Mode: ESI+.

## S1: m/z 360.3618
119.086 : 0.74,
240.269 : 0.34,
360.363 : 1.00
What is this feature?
The ion is C25H46N+. RT 8.3 min.
Peak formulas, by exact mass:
  119.086 C9H11+
  240.269 C16H34N+
  360.363 precursor

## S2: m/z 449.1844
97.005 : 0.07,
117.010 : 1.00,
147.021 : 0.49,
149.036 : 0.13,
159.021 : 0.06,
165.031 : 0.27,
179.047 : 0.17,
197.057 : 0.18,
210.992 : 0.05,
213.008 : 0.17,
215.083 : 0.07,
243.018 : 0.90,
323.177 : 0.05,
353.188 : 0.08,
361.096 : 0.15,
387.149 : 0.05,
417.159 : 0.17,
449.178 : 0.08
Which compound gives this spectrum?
Ion formula probably C20H35O7P2+. RT 9.7 min.
Peak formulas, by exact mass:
  97.005 CH6O3P+
  147.021 C5H8O3P+
  149.036 C5H10O3P+
  159.021 C6H8O3P+
  165.031 C5H10O4P+
  179.047 C6H12O4P+
  210.992 C5H9O5P2+
  213.008 C5H11O5P2+
  215.083 C10H16O3P+
  243.018 C6H13O6P2+
  323.177 C18H28O3P+
  353.188 C19H30O4P+
  361.096 C15H23O6P2+
  387.149 C18H29O5P2+
  417.159 C19H31O6P2+

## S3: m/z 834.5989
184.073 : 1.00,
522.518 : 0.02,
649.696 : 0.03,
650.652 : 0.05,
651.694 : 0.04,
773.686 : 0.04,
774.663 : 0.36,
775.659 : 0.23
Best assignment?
Lipid: PC 40:6 (C48H84NO8P, [M+H]+). RT 20.0 min.
Peak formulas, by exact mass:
  184.073 C5H15NO4P+

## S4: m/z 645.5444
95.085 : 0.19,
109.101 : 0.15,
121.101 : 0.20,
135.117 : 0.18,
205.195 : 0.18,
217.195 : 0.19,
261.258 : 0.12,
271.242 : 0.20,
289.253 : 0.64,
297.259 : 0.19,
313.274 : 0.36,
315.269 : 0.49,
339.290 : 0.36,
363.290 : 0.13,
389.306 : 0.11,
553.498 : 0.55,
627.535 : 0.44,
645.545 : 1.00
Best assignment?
C41H73O5+; most likely C41H72O5 as [M+H]+. No structure assigned. RT 23.3 min.
Peak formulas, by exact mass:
  95.085 C7H11+
  109.101 C8H13+
  121.101 C9H13+
  135.117 C10H15+
  205.195 C15H25+
  217.195 C16H25+
  261.258 C19H33+
  271.242 C20H31+
  289.253 C20H33O+
  297.259 C22H33+
  313.274 C19H37O3+
  315.269 C22H35O+
  339.290 C21H39O3+
  363.290 C23H39O3+
  389.306 C25H41O3+
  553.498 C38H65O2+
  627.535 C41H71O4+
  645.545 precursor

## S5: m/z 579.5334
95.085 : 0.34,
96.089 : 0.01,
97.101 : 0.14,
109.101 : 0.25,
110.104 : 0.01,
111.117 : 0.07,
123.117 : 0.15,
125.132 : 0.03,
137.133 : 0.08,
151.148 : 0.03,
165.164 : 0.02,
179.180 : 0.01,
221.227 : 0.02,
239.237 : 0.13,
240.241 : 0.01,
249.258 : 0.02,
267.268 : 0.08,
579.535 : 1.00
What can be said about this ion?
The ion is C37H71O4+. Class: Glycerolipids. RT 24.3 min.
Peak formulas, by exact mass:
  95.085 C7H11+
  97.101 C7H13+
  109.101 C8H13+
  111.117 C8H15+
  123.117 C9H15+
  125.132 C9H17+
  137.133 C10H17+
  151.148 C11H19+
  165.164 C12H21+
  221.227 C16H29+
  239.237 C16H31O+
  249.258 C18H33+
  267.268 C18H35O+
  579.535 precursor

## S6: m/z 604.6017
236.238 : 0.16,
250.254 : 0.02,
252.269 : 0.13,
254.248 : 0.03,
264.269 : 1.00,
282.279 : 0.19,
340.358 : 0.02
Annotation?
Fragments are those of a ceramide. Mass fits Cer 18:1;O2/22:0, C40H79NO3, as [M+H-H2O]+. Double-bond positions are not determined. RT 24.7 min.
Peak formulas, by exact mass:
  236.238 C16H30N+
  252.269 C17H34N+
  264.269 C18H34N+
  282.279 C18H36NO+

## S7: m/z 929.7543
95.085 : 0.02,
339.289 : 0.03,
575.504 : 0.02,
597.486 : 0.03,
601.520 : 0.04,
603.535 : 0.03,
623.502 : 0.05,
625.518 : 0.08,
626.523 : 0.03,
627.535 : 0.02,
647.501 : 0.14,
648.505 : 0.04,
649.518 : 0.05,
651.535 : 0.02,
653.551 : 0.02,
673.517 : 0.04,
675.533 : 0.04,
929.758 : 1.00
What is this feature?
C59H102NaO6+; most likely C59H102O6 as [M+Na]+. No structure assigned. RT 27.7 min.
Peak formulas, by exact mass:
  95.085 C7H11+
  339.289 C21H39O3+
  575.504 C37H67O4+
  601.520 C39H69O4+
  603.535 C39H71O4+
  653.551 C43H73O4+
  673.517 C43H70NaO4+
  929.758 precursor

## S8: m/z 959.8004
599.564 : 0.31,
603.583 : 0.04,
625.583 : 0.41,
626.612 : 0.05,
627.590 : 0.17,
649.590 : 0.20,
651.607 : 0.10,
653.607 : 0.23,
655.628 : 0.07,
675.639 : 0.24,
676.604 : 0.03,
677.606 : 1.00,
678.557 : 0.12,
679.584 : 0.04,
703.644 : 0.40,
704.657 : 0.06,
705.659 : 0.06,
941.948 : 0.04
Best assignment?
Ion formula probably C61H108NaO6+. RT 28.5 min.
Peak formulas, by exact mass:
  627.590 C39H79O5+
  653.607 C41H81O5+
  675.639 C46H84NaO+

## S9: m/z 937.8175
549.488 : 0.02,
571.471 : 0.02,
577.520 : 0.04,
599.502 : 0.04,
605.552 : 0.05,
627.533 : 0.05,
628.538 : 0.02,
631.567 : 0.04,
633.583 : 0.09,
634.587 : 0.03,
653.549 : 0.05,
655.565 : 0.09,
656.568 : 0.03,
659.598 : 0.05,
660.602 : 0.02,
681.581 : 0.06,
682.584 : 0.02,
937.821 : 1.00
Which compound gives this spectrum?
C59H110NaO6+; most likely C59H110O6 as [M+Na]+. No structure assigned. RT 29.4 min.
Peak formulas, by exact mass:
  549.488 C35H65O4+
  577.520 C37H69O4+
  605.552 C39H73O4+
  631.567 C41H75O4+
  633.583 C41H77O4+
  653.549 C41H74NaO4+
  659.598 C43H79O4+
  681.581 C43H78NaO4+
  937.821 precursor

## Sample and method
Organism: Homo sapiens
Acquired on: LTQ Orbitrap Velos
Study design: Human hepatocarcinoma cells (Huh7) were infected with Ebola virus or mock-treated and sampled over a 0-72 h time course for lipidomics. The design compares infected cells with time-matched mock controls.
Sample metadata: extract: chloroform/methanol lipid phase (MPLEx); method: lipidomics LC-MS/MS positive mode, LTQ Orbitrap Velos; material: hepatocarcinoma cell line cells; treatment: Ebola virus infection; time: 0 h
Data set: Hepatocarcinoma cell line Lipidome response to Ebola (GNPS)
